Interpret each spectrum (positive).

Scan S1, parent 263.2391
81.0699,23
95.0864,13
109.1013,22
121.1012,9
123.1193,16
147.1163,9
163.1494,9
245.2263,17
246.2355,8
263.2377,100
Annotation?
Ion formula C18H31O+; adduct and structure open. Likely class: Fatty Acyls. May be an in-source fragment. Retention 9.0 min.
Peak formulas, by exact mass: 263.2377 = C18H31O+ (precursor) | 245.2263 = C18H29+ (H2O lost) | 163.1494 = C12H19+ | 147.1163 = C11H15+ | 123.1193 = C9H15+ | 121.1012 = C9H13+ | 109.1013 = C8H13+ | 95.0864 = C7H11+ | 81.0699 = C6H9+

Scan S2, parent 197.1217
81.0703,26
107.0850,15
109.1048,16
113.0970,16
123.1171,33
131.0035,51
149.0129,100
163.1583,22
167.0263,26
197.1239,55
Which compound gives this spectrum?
No confident match or formula. Retention 9.4 min.

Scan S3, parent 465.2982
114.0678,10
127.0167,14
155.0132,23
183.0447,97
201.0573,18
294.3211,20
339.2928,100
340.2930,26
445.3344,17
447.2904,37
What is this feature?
C23H46O7P+; most likely C23H45O7P as [M+H]+. No structure assigned. Likely class: Glycerophospholipids. Retention 9.2 min.
Peak formulas, by exact mass: 447.2904 = C23H44O6P+ (H2O lost) | 339.2928 = C21H39O3+
Chance of each structure for C23H45O7P [M+H]+: CCCCCCCCC=CCCCCCCCC(=O)OCC(O)COP(=O)(O)OCC (50%) | CCCCCCCCC=CCCCCCCCC(=O)OCC(O)COP(=O)(OC)OC (18%) | other (32%)

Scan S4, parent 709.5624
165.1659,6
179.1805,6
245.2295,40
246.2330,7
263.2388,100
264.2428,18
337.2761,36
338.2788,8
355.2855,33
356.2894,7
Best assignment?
Ion formula C42H77O8+; adduct and structure open. Retention 9.2 min.
Peak formulas, by exact mass: 355.2855 = C21H39O4+ | 337.2761 = C21H37O3+ | 263.2388 = C18H31O+ | 245.2295 = C18H29+ | 179.1805 = C13H23+ | 165.1659 = C12H21+

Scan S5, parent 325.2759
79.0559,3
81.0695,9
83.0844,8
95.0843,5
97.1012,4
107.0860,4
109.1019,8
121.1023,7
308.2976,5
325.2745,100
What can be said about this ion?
Ion formula C20H37O3+; adduct and structure open. Retention 9.3 min.
Peak formulas, by exact mass: 325.2745 = C20H37O3+ (precursor) | 121.1023 = C9H13+ | 109.1019 = C8H13+ | 107.0860 = C8H11+ | 97.1012 = C7H13+ | 95.0843 = C7H11+ | 83.0844 = C6H11+ | 81.0695 = C6H9+ | 79.0559 = C6H7+

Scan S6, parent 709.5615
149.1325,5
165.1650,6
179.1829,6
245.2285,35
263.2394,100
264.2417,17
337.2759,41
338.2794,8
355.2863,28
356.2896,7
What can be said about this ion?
Ion formula C42H77O8+; adduct and structure open. Retention 9.1 min.
Peak formulas, by exact mass: 355.2863 = C21H39O4+ | 337.2759 = C21H37O3+ | 263.2394 = C18H31O+ | 245.2285 = C18H29+ | 165.1650 = C12H21+ | 149.1325 = C11H17+

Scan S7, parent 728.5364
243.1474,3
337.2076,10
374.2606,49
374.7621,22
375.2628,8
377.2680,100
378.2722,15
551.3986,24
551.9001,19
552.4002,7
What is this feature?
Unknown. Retention 9.1 min.

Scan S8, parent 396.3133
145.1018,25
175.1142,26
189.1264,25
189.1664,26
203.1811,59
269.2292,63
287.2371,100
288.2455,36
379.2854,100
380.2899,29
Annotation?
Ion formula C23H42NO4+; adduct and structure open. Retention 9.1 min.
Peak formulas, by exact mass: 379.2854 = C23H39O4+ (NH3 lost) | 287.2371 = C20H31O+ | 269.2292 = C20H29+ | 203.1811 = C15H23+ | 189.1664 = C14H21+ | 189.1264 = C13H17O+ | 175.1142 = C12H15O+ | 145.1018 = C11H13+

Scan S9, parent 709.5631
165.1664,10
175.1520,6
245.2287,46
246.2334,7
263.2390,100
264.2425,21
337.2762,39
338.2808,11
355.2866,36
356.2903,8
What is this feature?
Ion formula C42H77O8+; adduct and structure open. Retention 9.1 min.
Peak formulas, by exact mass: 355.2866 = C21H39O4+ | 337.2762 = C21H37O3+ | 263.2390 = C18H31O+ | 245.2287 = C18H29+ | 165.1664 = C12H21+

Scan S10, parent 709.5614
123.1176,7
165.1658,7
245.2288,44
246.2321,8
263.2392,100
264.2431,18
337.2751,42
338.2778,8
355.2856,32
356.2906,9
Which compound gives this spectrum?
Ion formula C42H77O8+; adduct and structure open. Retention 9.2 min.
Peak formulas, by exact mass: 355.2856 = C21H39O4+ | 337.2751 = C21H37O3+ | 263.2392 = C18H31O+ | 245.2288 = C18H29+ | 165.1658 = C12H21+ | 123.1176 = C9H15+

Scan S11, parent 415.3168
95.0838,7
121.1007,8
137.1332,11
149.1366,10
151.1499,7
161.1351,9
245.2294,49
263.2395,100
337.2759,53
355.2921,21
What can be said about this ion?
No annotation. Retention 9.1 min.

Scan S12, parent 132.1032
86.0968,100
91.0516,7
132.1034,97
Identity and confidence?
C6H14NO2+; most likely C6H13NO2 as [M+H]+. No structure assigned. Likely class: Carboxylic acids and derivatives. Retention 9.2 min.
Peak formulas, by exact mass: 132.1034 = C6H14NO2+ (precursor) | 86.0968 = C5H12N+ (CH2O2 lost)
Chance of each structure for C6H13NO2 [M+H]+: Leucine, CC(C)CC(N)C(=O)O (9%) | Isoleucine, CCC(C)C(N)C(=O)O (5%) | Norleucine, CCCCC(N)C(=O)O (4%) | other (82%)

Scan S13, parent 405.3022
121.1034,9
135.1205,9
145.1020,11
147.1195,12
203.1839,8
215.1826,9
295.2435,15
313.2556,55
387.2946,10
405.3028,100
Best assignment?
Ion formula C25H41O4+; adduct and structure open. Likely class: Glycerolipids. Retention 9.3 min.
Peak formulas, by exact mass: 405.3028 = C25H41O4+ (precursor) | 387.2946 = C25H39O3+ (H2O lost) | 313.2556 = C22H33O+ (C3H8O3 lost) | 295.2435 = C22H31+ | 215.1826 = C16H23+ | 147.1195 = C11H15+ | 145.1020 = C11H13+ | 121.1034 = C9H13+

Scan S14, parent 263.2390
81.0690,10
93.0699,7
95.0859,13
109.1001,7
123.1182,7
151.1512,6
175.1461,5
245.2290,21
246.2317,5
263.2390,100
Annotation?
Ion formula C18H31O+; adduct and structure open. Likely class: Fatty Acyls. Retention 9.1 min.
Peak formulas, by exact mass: 263.2390 = C18H31O+ (precursor) | 245.2290 = C18H29+ (H2O lost) | 123.1182 = C9H15+ | 109.1001 = C8H13+ | 95.0859 = C7H11+ | 93.0699 = C7H9+ | 81.0690 = C6H9+

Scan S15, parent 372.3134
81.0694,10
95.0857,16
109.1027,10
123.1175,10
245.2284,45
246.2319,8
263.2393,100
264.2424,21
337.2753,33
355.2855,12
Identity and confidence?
Tentative: MG 18:2 (C21H38O4, [M+NH4]+). Retention 9.3 min.
Peak formulas, by exact mass: 337.2753 = C21H37O3+ (H2O + NH3 lost) | 263.2393 = C18H31O+ | 245.2284 = C18H29+ | 123.1175 = C9H15+ | 109.1027 = C8H13+ | 95.0857 = C7H11+ | 81.0694 = C6H9+

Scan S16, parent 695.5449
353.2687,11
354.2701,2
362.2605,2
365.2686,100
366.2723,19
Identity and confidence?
Not annotated. Retention 9.5 min.

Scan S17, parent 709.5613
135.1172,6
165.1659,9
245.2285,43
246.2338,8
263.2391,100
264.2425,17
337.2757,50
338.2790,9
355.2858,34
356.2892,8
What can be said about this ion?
Ion formula C42H77O8+; adduct and structure open. Retention 9.1 min.
Peak formulas, by exact mass: 355.2858 = C21H39O4+ | 337.2757 = C21H37O3+ | 263.2391 = C18H31O+ | 245.2285 = C18H29+ | 165.1659 = C12H21+ | 135.1172 = C10H15+

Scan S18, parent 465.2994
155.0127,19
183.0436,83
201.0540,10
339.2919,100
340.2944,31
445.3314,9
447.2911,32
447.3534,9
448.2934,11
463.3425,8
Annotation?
C23H46O7P+; most likely C23H45O7P as [M+H]+. No structure assigned. Likely class: Glycerophospholipids. Retention 9.2 min.
Peak formulas, by exact mass: 447.2911 = C23H44O6P+ (H2O lost) | 339.2919 = C21H39O3+
Chance of each structure for C23H45O7P [M+H]+: CCCCCCCCC=CCCCCCCCC(=O)OCC(O)COP(=O)(O)OCC (50%) | CCCCCCCCC=CCCCCCCCC(=O)OCC(O)COP(=O)(OC)OC (18%) | other (32%)

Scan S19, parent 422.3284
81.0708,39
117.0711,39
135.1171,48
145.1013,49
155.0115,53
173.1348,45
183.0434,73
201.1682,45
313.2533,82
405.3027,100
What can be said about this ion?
Ion formula C25H44NO4+; adduct and structure open. Retention 9.3 min.
Peak formulas, by exact mass: 405.3027 = C25H41O4+ (NH3 lost) | 313.2533 = C22H33O+ | 173.1348 = C13H17+ | 145.1013 = C11H13+ | 135.1171 = C10H15+ | 117.0711 = C9H9+ | 81.0708 = C6H9+

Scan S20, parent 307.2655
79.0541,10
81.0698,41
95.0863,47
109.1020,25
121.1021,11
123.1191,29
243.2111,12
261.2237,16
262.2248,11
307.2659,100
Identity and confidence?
Ion formula C20H35O2+; adduct and structure open. Retention 9.3 min.
Peak formulas, by exact mass: 307.2659 = C20H35O2+ (precursor) | 261.2237 = C18H29O+ (C2H6O lost) | 243.2111 = C18H27+ (C2H8O2 lost) | 123.1191 = C9H15+ | 121.1021 = C9H13+ | 109.1020 = C8H13+ | 95.0863 = C7H11+ | 81.0698 = C6H9+ | 79.0541 = C6H7+

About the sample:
Organism: Mus musculus
MS platform: maXis
Preparation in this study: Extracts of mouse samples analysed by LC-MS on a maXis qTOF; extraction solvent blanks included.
This injection: genotype: Cd8a knockout; model: MUP-uPA
Project: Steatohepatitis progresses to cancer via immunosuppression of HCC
